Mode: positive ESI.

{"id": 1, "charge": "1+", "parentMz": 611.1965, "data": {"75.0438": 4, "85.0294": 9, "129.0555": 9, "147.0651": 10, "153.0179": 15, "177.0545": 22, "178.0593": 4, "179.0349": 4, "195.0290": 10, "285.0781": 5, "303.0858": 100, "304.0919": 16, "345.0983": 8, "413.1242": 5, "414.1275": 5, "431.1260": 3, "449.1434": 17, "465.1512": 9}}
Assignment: [M+H]+ of C28H34O15: Neohesperidin, COc1ccc(C2CC(=O)c3c(O)cc(OC4OC(CO)C(O)C(O)C4OC4OC(C)C(O)C(O)C4O)cc3O2)cc1O, or an isomer much like it. Confidence 0.95. tR 2.3 min.
Possible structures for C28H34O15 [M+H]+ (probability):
  Hesperidin, COc1ccc(C2CC(=O)c3c(O)cc(OC4OC(COC5OC(C)C(O)C(O)C5O)C(O)C(O)C4O)cc3O2)cc1O 30%
  Neohesperidin, COc1ccc(C2CC(=O)c3c(O)cc(OC4OC(CO)C(O)C(O)C4OC4OC(C)C(O)C(O)C4O)cc3O2)cc1O 15%
  other 55%
Fragment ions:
  465.1512 C26H25O8+
  449.1434 C22H25O10+
  413.1242 C22H21O8+
  345.0983 C18H17O7+
  303.0858 C16H15O6+
  195.0290 C9H7O5+
  177.0545 C10H9O3+
  153.0179 C7H5O4+
  147.0651 C6H11O4+
  129.0555 C6H9O3+
  85.0294 C4H5O2+

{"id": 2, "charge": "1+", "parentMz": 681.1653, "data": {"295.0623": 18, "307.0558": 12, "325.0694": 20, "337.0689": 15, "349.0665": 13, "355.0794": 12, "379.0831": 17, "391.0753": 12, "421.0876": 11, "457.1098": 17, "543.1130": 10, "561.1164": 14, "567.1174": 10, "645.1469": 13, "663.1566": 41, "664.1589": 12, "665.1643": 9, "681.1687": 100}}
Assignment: Ion C30H33O18+, likely [M+H]+ of C30H32O18; structure open. Confidence 0.98. tR 2.3 min.
Possible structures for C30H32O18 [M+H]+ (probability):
  O=C(O)CC(=O)OCC1OC(c2c(O)c(C3OC(CO)C(O)C(O)C3O)c3oc(-c4ccc(O)cc4)cc(=O)c3c2O)C(O)C(O)C1O (in silico) 8%
  O=C(O)CC(=O)OC1C(CO)OC(c2c(O)c(C3OC(CO)C(O)C(O)C3O)c3oc(-c4ccc(O)cc4)cc(=O)c3c2O)C(O)C1O 5%
  O=C(O)CC(=O)OCC1OC(c2c(O)c(C3OC(CO)C(O)C(O)C3O)c(O)c3c(=O)cc(-c4ccc(O)cc4)oc23)C(O)C(O)C1O (in silico) 4%
  other 83%
Fragment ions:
  681.1687 C30H33O18+ (precursor)
  663.1566 C30H31O17+ (H2O lost)
  645.1469 C30H29O16+ (2 H2O lost)
  543.1130 C26H23O13+
  457.1098 C23H21O10+
  421.0876 C23H17O8+
  379.0831 C21H15O7+
  355.0794 C19H15O7+
  337.0689 C19H13O6+
  325.0694 C18H13O6+
  295.0623 C17H11O5+

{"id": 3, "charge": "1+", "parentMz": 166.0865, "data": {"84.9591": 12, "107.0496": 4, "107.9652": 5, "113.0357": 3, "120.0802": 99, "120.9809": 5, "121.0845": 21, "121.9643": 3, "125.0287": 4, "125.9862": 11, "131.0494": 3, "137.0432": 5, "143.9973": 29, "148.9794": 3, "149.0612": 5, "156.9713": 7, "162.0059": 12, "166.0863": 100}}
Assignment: The ion is C9H12NO2+. Confidence 1.00. tR 0.8 min.
Possible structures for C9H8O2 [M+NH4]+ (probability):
  Cinnamic acid, O=C(O)C=Cc1ccccc1 30%
  other 70%
Fragment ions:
  166.0863 C9H12NO2+ (precursor)
  120.0802 C8H10N+ (CH2O2 lost)

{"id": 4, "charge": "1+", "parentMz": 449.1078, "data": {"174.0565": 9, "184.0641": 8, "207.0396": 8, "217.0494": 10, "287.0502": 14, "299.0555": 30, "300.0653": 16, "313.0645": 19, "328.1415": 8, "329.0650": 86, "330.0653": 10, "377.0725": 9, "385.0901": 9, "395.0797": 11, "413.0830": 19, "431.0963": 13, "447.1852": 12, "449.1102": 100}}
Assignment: The ion is C21H21O11+. Class: Flavonoids. Confidence 1.00. tR 2.3 min.
Fragment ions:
  449.1102 C21H21O11+ (precursor)
  431.0963 C21H19O10+ (H2O lost)
  413.0830 C21H17O9+ (2 H2O lost)
  385.0901 C20H17O8+ (CH2O2 + H2O lost)
  329.0650 C17H13O7+
  299.0555 C16H11O6+
  217.0494 C12H9O4+

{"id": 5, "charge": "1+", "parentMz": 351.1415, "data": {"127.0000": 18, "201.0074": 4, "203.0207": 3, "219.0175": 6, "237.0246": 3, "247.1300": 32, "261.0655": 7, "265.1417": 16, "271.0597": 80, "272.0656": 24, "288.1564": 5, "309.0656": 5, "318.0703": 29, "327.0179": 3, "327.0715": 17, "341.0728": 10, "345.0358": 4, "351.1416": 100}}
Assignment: Ion C16H24NaO7+, likely [M+Na]+ of C16H24O7; structure open. Confidence 0.96. tR 2.7 min.
Fragment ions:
  351.1416 C16H24NaO7+ (precursor)
  265.1417 C13H22NaO4+ (C3H2O3 lost)
  247.1300 C13H20NaO3+
  127.0000 C3H4NaO4+

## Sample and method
Organism: Citrus sinensis
Acquired on: maXis 4G
Preparation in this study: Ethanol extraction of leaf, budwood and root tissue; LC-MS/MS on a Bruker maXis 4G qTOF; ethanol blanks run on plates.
Strain: Parson Brown scion
Health: Survivor
Extract: ethanol
Genotype: rootstock Sour Orange
Material: Leaf
Setting: orchard grove
Disease rating: 1.5
Project: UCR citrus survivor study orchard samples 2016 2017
